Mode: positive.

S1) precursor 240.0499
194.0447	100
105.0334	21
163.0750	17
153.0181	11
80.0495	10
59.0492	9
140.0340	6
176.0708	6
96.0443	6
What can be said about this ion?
Likely formula C10H9NO6 ([M+H]+, ion C10H10NO6+). Estimated probability 0.79. RT 159 s.
Assigned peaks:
m/z 80.0495 C5H6N+
m/z 96.0443 C5H6NO+
m/z 105.0334 C7H5O+
m/z 140.0340 C6H6NO3+
m/z 153.0181 C7H5O4+ (loss of C3H5NO2)
m/z 194.0447 C9H8NO4+ (loss of CH2O2)
Structure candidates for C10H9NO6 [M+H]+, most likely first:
DCPG, NC(C(=O)O)c1ccc(C(=O)O)c(C(=O)O)c1, p=0.20
3,4,5,7,8-pentahydroxy-6-methyl-1H-quinolin-2-one, Cc1c(O)c(O)c2[nH]c(=O)c(O)c(O)c2c1O, p=0.05
none of these, p=0.75

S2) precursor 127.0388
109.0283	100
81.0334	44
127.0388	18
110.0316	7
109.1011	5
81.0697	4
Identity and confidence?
The ion is C6H7O3+. Likely class: Phenols. May be an in-source fragment. Estimated probability 1.00. RT 160 s.
Assigned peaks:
m/z 81.0334 C5H5O+ (loss of CH2O2)
m/z 109.0283 C6H5O2+ (loss of H2O)
m/z 127.0388 C6H7O3+ precursor

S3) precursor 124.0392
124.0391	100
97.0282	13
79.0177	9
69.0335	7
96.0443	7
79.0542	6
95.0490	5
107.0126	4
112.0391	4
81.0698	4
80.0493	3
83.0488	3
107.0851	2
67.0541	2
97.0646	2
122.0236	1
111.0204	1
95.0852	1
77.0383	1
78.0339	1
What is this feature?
The ion is C6H6NO2+. Estimated probability 0.98. RT 162 s.
Assigned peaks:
m/z 69.0335 C4H5O+ (loss of C2HNO)
m/z 78.0339 C5H4N+ (loss of CH2O2)
m/z 79.0177 C5H3O+ (loss of CH3NO)
m/z 80.0493 C5H6N+ (loss of CO2)
m/z 96.0443 C5H6NO+ (loss of CO)
m/z 97.0282 C5H5O2+ (loss of HCN)
m/z 124.0391 C6H6NO2+ precursor

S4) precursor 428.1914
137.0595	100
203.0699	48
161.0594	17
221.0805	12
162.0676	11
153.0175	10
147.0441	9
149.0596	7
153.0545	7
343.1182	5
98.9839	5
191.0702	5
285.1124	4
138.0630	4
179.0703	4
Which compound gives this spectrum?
Likely formula C20H26O9 ([M+NH4]+, ion C20H30NO9+). Estimated probability 0.99. RT 164 s.
Assigned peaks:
m/z 137.0595 C8H9O2+
m/z 147.0441 C9H7O2+
m/z 149.0596 C9H9O2+
m/z 153.0175 C7H5O4+
m/z 153.0545 C8H9O3+
m/z 161.0594 C10H9O2+
m/z 162.0676 C10H10O2+•
m/z 179.0703 C10H11O3+
m/z 191.0702 C11H11O3+
m/z 203.0699 C12H11O3+
m/z 221.0805 C12H13O4+
m/z 285.1124 C17H17O4+
m/z 343.1182 C19H19O6+ (loss of CH11NO3)
Structure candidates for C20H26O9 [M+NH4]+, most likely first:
COc1cc(C(O)C(CO)Oc2ccc(C(O)C(O)CO)cc2OC)ccc1O, p=0.49
none of these, p=0.51

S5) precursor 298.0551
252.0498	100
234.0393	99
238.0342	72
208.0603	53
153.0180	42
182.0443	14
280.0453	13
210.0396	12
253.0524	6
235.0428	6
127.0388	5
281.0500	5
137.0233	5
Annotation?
Likely formula C12H11NO8 ([M+H]+, ion C12H12NO8+). Estimated probability 0.86. RT 165 s.
Assigned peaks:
m/z 127.0388 C6H7O3+
m/z 137.0233 C7H5O3+
m/z 153.0180 C7H5O4+
m/z 182.0443 C8H8NO4+
m/z 208.0603 C10H10NO4+ (loss of C2H2O4)
m/z 210.0396 C9H8NO5+ (loss of C3H4O3)
m/z 234.0393 C11H8NO5+ (loss of CH2O2 + H2O)
m/z 238.0342 C10H8NO6+ (loss of C2H4O2)
m/z 252.0498 C11H10NO6+ (loss of CH2O2)
m/z 280.0453 C12H10NO7+ (loss of H2O)

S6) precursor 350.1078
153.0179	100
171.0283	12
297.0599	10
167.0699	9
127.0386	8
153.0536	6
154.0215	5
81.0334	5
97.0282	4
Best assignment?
The ion is C13H20NO10+. Likely class: Benzene and substituted derivatives. Estimated probability 0.99. RT 171 s.
Assigned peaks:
m/z 81.0334 C5H5O+
m/z 97.0282 C5H5O2+
m/z 127.0386 C6H7O3+
m/z 153.0179 C7H5O4+
m/z 153.0536 C8H9O3+
m/z 167.0699 C9H11O3+
m/z 171.0283 C7H7O5+
m/z 297.0599 C13H13O8+ (loss of 2 H2O + NH3)

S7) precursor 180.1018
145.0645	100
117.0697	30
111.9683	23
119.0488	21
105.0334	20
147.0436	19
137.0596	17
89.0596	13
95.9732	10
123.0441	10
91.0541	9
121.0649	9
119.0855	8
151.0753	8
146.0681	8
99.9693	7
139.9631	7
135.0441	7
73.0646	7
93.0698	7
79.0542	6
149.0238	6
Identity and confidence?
The ion is C10H14NO2+. Estimated probability 1.00. RT 172 s.
Assigned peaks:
m/z 73.0646 C4H9O+
m/z 79.0542 C6H7+
m/z 91.0541 C7H7+ (loss of C3H7NO2)
m/z 93.0698 C7H9+ (loss of C3H5NO2)
m/z 105.0334 C7H5O+ (loss of C3H9NO)
m/z 117.0697 C9H9+ (loss of CH5NO2)
m/z 119.0488 C8H7O+ (loss of C2H7NO)
m/z 119.0855 C9H11+ (loss of CH3NO2)
m/z 121.0649 C8H9O+ (loss of C2H5NO)
m/z 123.0441 C7H7O2+ (loss of C3H7N)
m/z 135.0441 C8H7O2+ (loss of C2H7N)
m/z 137.0596 C8H9O2+ (loss of C2H5N)
m/z 145.0645 C10H9O+ (loss of H2O + NH3)
m/z 151.0753 C9H11O2+ (loss of CH3N)
Structure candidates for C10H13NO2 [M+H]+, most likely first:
Salsolinol, CC1NCCc2cc(O)c(O)cc21, p=0.16
none of these, p=0.84

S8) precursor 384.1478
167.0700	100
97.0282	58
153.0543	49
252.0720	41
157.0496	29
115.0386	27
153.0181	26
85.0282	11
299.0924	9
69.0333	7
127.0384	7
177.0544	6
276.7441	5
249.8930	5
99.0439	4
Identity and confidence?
The ion is C14H26NO11+. Estimated probability 0.93. RT 172 s.
Assigned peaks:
m/z 69.0333 C4H5O+
m/z 85.0282 C4H5O2+
m/z 97.0282 C5H5O2+
m/z 99.0439 C5H7O2+
m/z 115.0386 C5H7O3+
m/z 127.0384 C6H7O3+
m/z 153.0181 C7H5O4+
m/z 153.0543 C8H9O3+
m/z 157.0496 C7H9O4+
m/z 167.0700 C9H11O3+
m/z 177.0544 C10H9O3+
m/z 252.0720 C8H14NO8+

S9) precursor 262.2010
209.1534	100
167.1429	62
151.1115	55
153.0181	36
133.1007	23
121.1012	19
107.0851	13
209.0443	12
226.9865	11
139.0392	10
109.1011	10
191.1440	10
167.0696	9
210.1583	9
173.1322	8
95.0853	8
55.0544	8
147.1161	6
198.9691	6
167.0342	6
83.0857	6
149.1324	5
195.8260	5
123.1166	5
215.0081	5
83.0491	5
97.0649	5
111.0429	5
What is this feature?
Likely formula C13H24O4 ([M+NH4]+, ion C13H28NO4+). Estimated probability 0.96. RT 177 s.
Assigned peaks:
m/z 55.0544 C4H7+
m/z 83.0491 C5H7O+
m/z 83.0857 C6H11+
m/z 95.0853 C7H11+
m/z 97.0649 C6H9O+
m/z 107.0851 C8H11+
m/z 109.1011 C8H13+
m/z 121.1012 C9H13+
m/z 123.1166 C9H15+
m/z 133.1007 C10H13+
m/z 147.1161 C11H15+
m/z 149.1324 C11H17+
m/z 151.1115 C10H15O+
m/z 167.1429 C11H19O+ (loss of C2H9NO3)
m/z 173.1322 C13H17+ (loss of H11NO4)
m/z 209.1534 C13H21O2+ (loss of 2 H2O + NH3)

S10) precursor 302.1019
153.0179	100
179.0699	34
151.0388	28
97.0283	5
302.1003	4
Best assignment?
Ion formula probably C16H16NO5+. This ion alone may not settle the call. Estimated probability 0.60. RT 180 s.
Assigned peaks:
m/z 97.0283 C5H5O2+
m/z 151.0388 C8H7O3+
m/z 153.0179 C7H5O4+
m/z 179.0699 C10H11O3+
m/z 302.1003 C16H16NO5+ precursor

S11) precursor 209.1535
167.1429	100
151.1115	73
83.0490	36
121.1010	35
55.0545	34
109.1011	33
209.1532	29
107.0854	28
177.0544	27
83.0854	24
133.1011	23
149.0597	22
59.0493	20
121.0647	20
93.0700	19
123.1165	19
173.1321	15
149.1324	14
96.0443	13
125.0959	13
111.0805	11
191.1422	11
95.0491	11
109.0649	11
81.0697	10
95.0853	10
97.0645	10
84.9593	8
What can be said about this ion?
The ion is C13H21O2+. Estimated probability 1.00. RT 186 s.
Assigned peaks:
m/z 55.0545 C4H7+
m/z 59.0493 C3H7O+
m/z 81.0697 C6H9+
m/z 83.0490 C5H7O+
m/z 83.0854 C6H11+
m/z 93.0700 C7H9+
m/z 95.0491 C6H7O+
m/z 95.0853 C7H11+
m/z 97.0645 C6H9O+
m/z 107.0854 C8H11+
m/z 109.0649 C7H9O+
m/z 109.1011 C8H13+
m/z 111.0805 C7H11O+ (loss of C6H10O)
m/z 121.0647 C8H9O+ (loss of C5H12O)
m/z 121.1010 C9H13+ (loss of C4H8O2)
m/z 123.1165 C9H15+ (loss of C4H6O2)
m/z 125.0959 C8H13O+ (loss of C5H8O)
m/z 133.1011 C10H13+ (loss of C3H8O2)
m/z 149.1324 C11H17+ (loss of C2H4O2)
m/z 151.1115 C10H15O+ (loss of C3H6O)
m/z 167.1429 C11H19O+ (loss of C2H2O)
m/z 173.1321 C13H17+ (loss of 2 H2O)
m/z 191.1422 C13H19O+ (loss of H2O)
m/z 209.1532 C13H21O2+ precursor

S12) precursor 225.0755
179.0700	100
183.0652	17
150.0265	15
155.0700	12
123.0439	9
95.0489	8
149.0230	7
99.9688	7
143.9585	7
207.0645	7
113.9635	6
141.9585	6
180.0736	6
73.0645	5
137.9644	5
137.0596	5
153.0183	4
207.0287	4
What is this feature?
Likely formula C11H12O5 ([M+H]+, ion C11H13O5+). Estimated probability 0.94. RT 187 s.
Assigned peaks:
m/z 73.0645 C4H9O+
m/z 95.0489 C6H7O+
m/z 123.0439 C7H7O2+
m/z 137.0596 C8H9O2+ (loss of C3H4O3)
m/z 149.0230 C8H5O3+ (loss of C3H8O2)
m/z 153.0183 C7H5O4+ (loss of C4H8O)
m/z 155.0700 C8H11O3+ (loss of C3H2O2)
m/z 179.0700 C10H11O3+ (loss of CH2O2)
m/z 183.0652 C9H11O4+ (loss of C2H2O)
m/z 207.0645 C11H11O4+ (loss of H2O)

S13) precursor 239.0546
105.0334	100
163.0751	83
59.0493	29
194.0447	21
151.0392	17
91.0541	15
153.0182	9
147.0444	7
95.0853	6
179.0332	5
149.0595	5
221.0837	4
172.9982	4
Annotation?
Likely formula C11H10O6 ([M+H]+, ion C11H11O6+). Estimated probability 0.94. RT 188 s.
Assigned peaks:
m/z 59.0493 C3H7O+
m/z 91.0541 C7H7+
m/z 105.0334 C7H5O+
m/z 147.0444 C9H7O2+ (loss of C2H4O4)
m/z 149.0595 C9H9O2+ (loss of C2H2O4)
m/z 151.0392 C8H7O3+ (loss of C3H4O3)
m/z 153.0182 C7H5O4+ (loss of C4H6O2)
m/z 179.0332 C9H7O4+ (loss of C2H4O2)
Structure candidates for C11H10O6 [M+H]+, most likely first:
2-benzoyl-2-hydroxybutanedioic acid, O=C(O)CC(O)(C(=O)O)C(=O)c1ccccc1, p=0.29
2-hydroxy-4-oxo-2-phenylpentanedioic acid, O=C(O)C(=O)CC(O)(C(=O)O)c1ccccc1, p=0.03
none of these, p=0.68

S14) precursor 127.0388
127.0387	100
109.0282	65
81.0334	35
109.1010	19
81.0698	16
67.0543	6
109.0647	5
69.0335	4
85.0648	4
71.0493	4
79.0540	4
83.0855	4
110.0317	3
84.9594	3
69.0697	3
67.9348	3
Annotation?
The ion is C6H7O3+. May be an in-source fragment. Estimated probability 1.00. RT 192 s.
Assigned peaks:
m/z 69.0335 C4H5O+ (loss of C2H2O2)
m/z 71.0493 C4H7O+ (loss of C2O2)
m/z 81.0334 C5H5O+ (loss of CH2O2)
m/z 109.0282 C6H5O2+ (loss of H2O)
m/z 127.0387 C6H7O3+ precursor

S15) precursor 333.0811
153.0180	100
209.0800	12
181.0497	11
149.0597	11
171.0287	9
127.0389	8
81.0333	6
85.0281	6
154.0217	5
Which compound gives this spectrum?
Likely formula C13H16O10 ([M+H]+, ion C13H17O10+). Estimated probability 0.96. RT 195 s.
Assigned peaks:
m/z 81.0333 C5H5O+
m/z 85.0281 C4H5O2+
m/z 127.0389 C6H7O3+
m/z 149.0597 C9H9O2+
m/z 153.0180 C7H5O4+
m/z 171.0287 C7H7O5+
m/z 181.0497 C9H9O4+
m/z 209.0800 C11H13O4+

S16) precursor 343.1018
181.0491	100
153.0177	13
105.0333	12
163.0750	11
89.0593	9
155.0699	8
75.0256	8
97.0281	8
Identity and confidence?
Ion formula probably C15H19O9+. Estimated probability 0.72. RT 196 s.
Assigned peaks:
m/z 89.0593 C4H9O2+
m/z 97.0281 C5H5O2+
m/z 105.0333 C7H5O+
m/z 153.0177 C7H5O4+
m/z 155.0699 C8H11O3+
m/z 163.0750 C10H11O2+
m/z 181.0491 C9H9O4+
Structure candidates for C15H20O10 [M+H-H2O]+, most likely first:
COc1cc(C(=O)OCC2OC(O)C(O)C(O)C2O)cc(OC)c1O, p=0.40
none of these, p=0.60

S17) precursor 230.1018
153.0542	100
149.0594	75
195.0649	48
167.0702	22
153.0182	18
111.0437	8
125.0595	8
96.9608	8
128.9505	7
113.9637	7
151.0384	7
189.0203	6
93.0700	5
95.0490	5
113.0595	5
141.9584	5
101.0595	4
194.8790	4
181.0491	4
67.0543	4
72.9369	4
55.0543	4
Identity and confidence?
Likely formula C10H12O5 ([M+NH4]+, ion C10H16NO5+). Estimated probability 0.96. RT 197 s.
Assigned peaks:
m/z 55.0543 C4H7+
m/z 67.0543 C5H7+
m/z 93.0700 C7H9+
m/z 95.0490 C6H7O+
m/z 101.0595 C5H9O2+
m/z 111.0437 C6H7O2+
m/z 113.0595 C6H9O2+
m/z 125.0595 C7H9O2+
m/z 149.0594 C9H9O2+ (loss of CH7NO3)
m/z 151.0384 C8H7O3+ (loss of C2H9NO2)
m/z 153.0182 C7H5O4+ (loss of C3H11NO)
m/z 153.0542 C8H9O3+ (loss of C2H7NO2)
m/z 167.0702 C9H11O3+ (loss of CH5NO2)
m/z 181.0491 C9H9O4+ (loss of CH7NO)
m/z 195.0649 C10H11O4+ (loss of H2O + NH3)

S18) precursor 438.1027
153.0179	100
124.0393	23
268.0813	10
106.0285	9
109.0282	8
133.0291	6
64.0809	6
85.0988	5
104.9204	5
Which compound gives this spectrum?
Ion formula probably C19H20NO11+. Estimated probability 0.60. RT 200 s.
Assigned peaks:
m/z 109.0282 C6H5O2+
m/z 133.0291 C8H5O2+
m/z 153.0179 C7H5O4+
m/z 268.0813 C12H14NO6+

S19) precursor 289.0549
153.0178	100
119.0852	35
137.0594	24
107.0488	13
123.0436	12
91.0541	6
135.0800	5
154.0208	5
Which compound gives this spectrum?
Precursor ion composition C11H13O9+; no structure assigned. RT 201 s.
Assigned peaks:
m/z 91.0541 C7H7+
m/z 107.0488 C7H7O+
m/z 123.0436 C7H7O2+
m/z 137.0594 C8H9O2+
m/z 153.0178 C7H5O4+

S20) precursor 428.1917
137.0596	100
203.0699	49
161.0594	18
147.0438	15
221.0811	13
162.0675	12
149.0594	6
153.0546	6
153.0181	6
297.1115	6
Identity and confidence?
Likely formula C20H26O9 ([M+NH4]+, ion C20H30NO9+). Estimated probability 0.99. RT 204 s.
Assigned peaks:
m/z 137.0596 C8H9O2+
m/z 147.0438 C9H7O2+
m/z 149.0594 C9H9O2+
m/z 153.0181 C7H5O4+
m/z 153.0546 C8H9O3+
m/z 161.0594 C10H9O2+
m/z 162.0675 C10H10O2+•
m/z 203.0699 C12H11O3+
m/z 221.0811 C12H13O4+
m/z 297.1115 C18H17O4+
Structure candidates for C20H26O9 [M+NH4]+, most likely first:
COc1cc(C(O)C(CO)Oc2ccc(C(O)C(O)CO)cc2OC)ccc1O, p=0.49
none of these, p=0.51

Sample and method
The study covers: Aspergillaceae sp., Meruliaceae sp.
Instrument: Q Exactive Plus
Material: unwetted wood shavings
Extract: 50/50 methanol/water
Dataset: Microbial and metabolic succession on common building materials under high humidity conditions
Tags: metabolomics, built environment, wood
Accession: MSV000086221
